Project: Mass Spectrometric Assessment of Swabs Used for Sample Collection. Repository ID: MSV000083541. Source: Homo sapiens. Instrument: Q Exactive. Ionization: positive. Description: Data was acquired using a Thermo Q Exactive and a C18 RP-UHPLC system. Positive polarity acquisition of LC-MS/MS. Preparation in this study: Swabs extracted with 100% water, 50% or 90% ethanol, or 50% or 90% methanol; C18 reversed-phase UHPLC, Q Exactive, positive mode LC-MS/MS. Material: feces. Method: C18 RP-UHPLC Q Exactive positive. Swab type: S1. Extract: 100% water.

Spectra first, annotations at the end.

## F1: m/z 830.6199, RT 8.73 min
89.0598/243 C4H9O2+ | 133.0860/138 | 171.1381/172 C10H19O2+ | 172.1415/60 | 199.1694/73 C12H23O2+ | 227.2009/131 C14H27O2+ | 228.2044/77 | 311.2943/999 C20H39O2+ | 312.2975/89
## F2: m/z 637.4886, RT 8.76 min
57.0704/220 C4H9+ | 71.0859/156 C5H11+ | 81.0704/42 C6H9+ | 85.1014/57 C6H13+ | 87.0442/55 C4H7O2+ | 89.0599/521 | 95.0853/43 C7H11+ | 133.0861/216 | 143.1070/66 C8H15O2+ | 171.1382/999 C10H19O2+ | 177.1120/42 | 199.1700/64 C12H23O2+ | 309.2810/44 | 311.2945/871 C20H39O2+
## F3: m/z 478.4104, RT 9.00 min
57.0704/59 C4H9+ | 71.0859/82 C5H11+ | 85.1015/45 C6H13+ | 89.0598/177 | 143.1070/148 C8H15O2+ | 171.1382/999 C10H19O2+
## F4: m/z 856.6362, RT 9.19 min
171.1381/132 C10H19O2+ | 199.1694/999 C12H23O2+ | 200.1729/53 | 227.2009/967 C14H27O2+ | 228.2043/57 | 255.2319/107 C16H31O2+
## F5: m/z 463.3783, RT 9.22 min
57.0704/459 C4H9+ | 69.0702/220 C5H9+ | 71.0859/408 C5H11+ | 81.0701/165 C6H9+ | 83.0858/189 C6H11+ | 85.1013/205 C6H13+ | 95.0858/196 C7H11+ | 97.1014/177 C7H13+ | 109.0650/163 C7H9O+ | 109.1011/144 C8H13+ | 111.1171/165 C8H15+ | 121.1016/45 C9H13+ | 123.0807/110 C8H11O+ | 123.1170/41 C9H15+ | 125.0600/237 C7H9O2+ | 127.0755/614 C7H11O2+ | 137.0598/84 C8H9O2+ | 139.0756/999 C8H11O2+ | 151.0758/77 C9H11O2+ | 167.0704/148 C9H11O3+ | 177.0914/180 C11H13O2+ | 319.2993/133 C22H39O+ | 347.3316/214 C24H43O+ | 417.3749/194 | 445.3671/322 C29H49O3+ loss of H2O | 446.3727/45 | 463.3777/188 C29H51O4+ precursor
## F6: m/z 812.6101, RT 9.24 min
57.0704/53 C4H9+ | 171.1381/599 C10H19O2+ | 199.1694/999 C12H23O2+ | 200.1729/65 | 227.2009/993 C14H27O2+ | 228.2038/47 | 255.2320/537 C16H31O2+ | 256.2360/44
## F7: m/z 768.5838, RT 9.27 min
57.0704/64 C4H9+ | 95.0856/42 C7H11+ | 171.1382/329 C10H19O2+ | 199.1695/999 C12H23O2+ | 200.1730/64 | 227.2009/955 C14H27O2+ | 228.2043/76 | 255.2320/290 C16H31O2+

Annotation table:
F1 (830.6199): Ion C42H88NO14+, likely [M+NH4]+ of C42H84O14; structure open. Class: Fatty Acyls.
Candidates for C42H84O14 [M+NH4]+, with the chance of each: CCCCCCCCCCCCCCCCCC(=O)OCCOCCOCCOCCOCCOCCOCCOCCOCCOCCOCCOCCO (49%) | CC(CCC(C(=O)OCCOCCOCCOCCOCCOCCOCCOCCOCCOCCOCCOCCO)C(C)CC(C)(C)C)CC(C)(C)C (3%) | something else (48%)
F2 (637.4886): Ion C34H69O10+, likely [M+H]+ of C34H68O10; structure open. Class: Fatty Acyls.
Candidates for C34H68O10 [M+H]+, with the chance of each: CCCCCCCCCCCCCCCCCC(=O)OCCOCCOCCOCCOCCOCCOCCOCCO (10%) | CCCCCCCCCCOCCOCCOCCOCCOCCOCCOCCOCCOC(=O)C(CC)CCCC (5%) | something else (85%)
F3 (478.4104): Ion formula C26H56NO6+; adduct and structure open. Class: Fatty Acyls. (p = 1.00)
F4 (856.6362): Ion C44H90NO14+, likely [M+NH4]+ of C44H86O14; structure open.
Candidates for C44H86O14 [M+NH4]+, with the chance of each: CCCCCCCCCCCC(=O)OCCOCCOCCOCCOCCOCCOCCOCCOCCOCCOCCOC(=O)CCCCCCCCC (25%) | CCCCCCCCCCCCCC(=O)OCCOCCOCCOCCOCCOCCOCCOCCOCCOCCOCCOC(=O)CCCCCCC (in silico) (16%) | something else (59%)
F5 (463.3783): Ion formula C29H51O4+; adduct and structure open.
F6 (812.6101): Ion C42H86NO13+, likely [M+NH4]+ of C42H82O13; structure open. (p = 0.98).
Candidates for C42H82O13 [M+NH4]+, with the chance of each: CCCCCCCCCCCC(=O)OCCOCCOCCOCCOCCOCCOCCOCCOCCOCCOC(=O)CCCCCCCCC (32%) | CCCCCCCCCCCCCC(=O)OCCOCCOCCOCCOCCOCCOCCOCCOCCOCCOC(=O)CCCCCCC (in silico) (9%) | something else (59%)
F7 (768.5838): Ion C40H82NO12+, likely [M+NH4]+ of C40H78O12; structure open. Class: Glycerolipids.
Candidates for C40H78O12 [M+NH4]+, with the chance of each: CCCCCCCCCCCC(=O)OCCOCCOCCOCCOCCOCCOCCOCCOCCOC(=O)CCCCCCCCC (44%) | CCCCCCCCCCCCCC(=O)OCCOCCOCCOCCOCCOCCOCCOCCOCCOC(=O)CCCCCCC (in silico) (8%) | something else (48%)
